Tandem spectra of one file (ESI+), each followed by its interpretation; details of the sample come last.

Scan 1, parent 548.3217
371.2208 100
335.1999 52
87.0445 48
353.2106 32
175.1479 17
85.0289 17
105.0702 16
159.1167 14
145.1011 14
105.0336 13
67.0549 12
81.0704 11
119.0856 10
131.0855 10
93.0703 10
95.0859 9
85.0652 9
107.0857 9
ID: C30H46NO8+; most likely C30H42O8 as [M+NH4]+. No structure assigned. Confidence 0.99. CE 27.5.
Assigned peaks: 371.2208 = C23H31O4+ | 353.2106 = C23H29O3+ | 175.1479 = C13H19+ | 159.1167 = C12H15+ | 145.1011 = C11H13+ | 131.0855 = C10H11+ | 119.0856 = C9H11+ | 107.0857 = C8H11+ | 105.0702 = C8H9+ | 105.0336 = C7H5O+ | 95.0859 = C7H11+ | 93.0703 = C7H9+ | 87.0445 = C4H7O2+ | 85.0652 = C5H9O+ | 85.0289 = C4H5O2+ | 81.0704 = C6H9+ | 67.0549 = C5H7+

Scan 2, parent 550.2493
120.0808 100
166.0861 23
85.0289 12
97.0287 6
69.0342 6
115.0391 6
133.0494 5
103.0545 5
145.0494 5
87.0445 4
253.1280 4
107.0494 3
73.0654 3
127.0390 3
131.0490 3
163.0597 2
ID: Formula only (level 4): ion C24H40NO13+; adduct uncertain. CE 27.5.
Assigned peaks: 253.1280 = C10H21O7+ | 166.0861 = C9H12NO2+ | 145.0494 = C6H9O4+ | 133.0494 = C5H9O4+ | 115.0391 = C5H7O3+ | 103.0545 = C8H7+ | 97.0287 = C5H5O2+ | 87.0445 = C4H7O2+ | 85.0289 = C4H5O2+ | 69.0342 = C4H5O+

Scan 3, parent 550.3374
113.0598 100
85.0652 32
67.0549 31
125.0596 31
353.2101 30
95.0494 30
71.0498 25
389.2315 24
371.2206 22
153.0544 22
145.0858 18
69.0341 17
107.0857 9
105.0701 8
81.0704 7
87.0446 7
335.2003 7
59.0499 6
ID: C30H48NO8+; most likely C30H44O8 as [M+NH4]+. No structure assigned. Confidence 0.98. CE 27.5.
Assigned peaks: 389.2315 = C23H33O5+ | 153.0544 = C8H9O3+ | 145.0858 = C7H13O3+ | 125.0596 = C7H9O2+ | 113.0598 = C6H9O2+ | 107.0857 = C8H11+ | 105.0701 = C8H9+ | 95.0494 = C6H7O+ | 87.0446 = C4H7O2+ | 85.0652 = C5H9O+ | 81.0704 = C6H9+ | 71.0498 = C4H7O+ | 69.0341 = C4H5O+ | 67.0549 = C5H7+ | 59.0499 = C3H7O+

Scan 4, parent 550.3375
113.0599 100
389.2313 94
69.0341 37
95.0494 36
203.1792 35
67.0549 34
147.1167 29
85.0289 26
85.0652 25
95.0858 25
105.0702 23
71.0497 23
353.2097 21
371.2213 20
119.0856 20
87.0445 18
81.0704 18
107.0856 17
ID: C30H48NO8+; most likely C30H44O8 as [M+NH4]+. No structure assigned. Confidence 0.97. CE 27.5.
Assigned peaks: 389.2313 = C23H33O5+ | 371.2213 = C23H31O4+ | 203.1792 = C15H23+ | 147.1167 = C11H15+ | 119.0856 = C9H11+ | 113.0599 = C6H9O2+ | 107.0856 = C8H11+ | 105.0702 = C8H9+ | 95.0858 = C7H11+ | 95.0494 = C6H7O+ | 87.0445 = C4H7O2+ | 85.0652 = C5H9O+ | 85.0289 = C4H5O2+ | 81.0704 = C6H9+ | 71.0497 = C4H7O+ | 69.0341 = C4H5O+ | 67.0549 = C5H7+

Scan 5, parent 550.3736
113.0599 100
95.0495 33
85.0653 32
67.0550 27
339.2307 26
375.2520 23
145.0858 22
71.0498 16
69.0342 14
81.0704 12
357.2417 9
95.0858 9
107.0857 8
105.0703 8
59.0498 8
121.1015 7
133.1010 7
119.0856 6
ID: C31H52NO7+; most likely C31H48O7 as [M+NH4]+. No structure assigned. Confidence 1.00. CE 27.5.
Assigned peaks: 375.2520 = C23H35O4+ | 357.2417 = C23H33O3+ | 145.0858 = C7H13O3+ | 133.1010 = C10H13+ | 121.1015 = C9H13+ | 119.0856 = C9H11+ | 113.0599 = C6H9O2+ | 107.0857 = C8H11+ | 105.0703 = C8H9+ | 95.0858 = C7H11+ | 95.0495 = C6H7O+ | 85.0653 = C5H9O+ | 81.0704 = C6H9+ | 71.0498 = C4H7O+ | 69.0342 = C4H5O+ | 67.0550 = C5H7+ | 59.0498 = C3H7O+
Structure candidates for C31H48O7 [M+NH4]+, most likely first: 0.08 COC1CC(OC2CC(C)C3(C)C(CCC4C3CCC3(C)C(C5=CC(=O)OC5)CCC43O)C2)OC(C)C1O | 0.08 COC1C(C)COC(OC2CCC3(C)C(CCC4C3CCC3(C)C(C5=CC(=O)OC5)CCC43O)C2)C1OC | 0.84 something else

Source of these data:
Organism listed for the study: Crataegus pinnatifida
MS platform: Q Exactive
Study: Reference metabolome of Crataegus pinnatifida, several tissues, redundant spectra removed
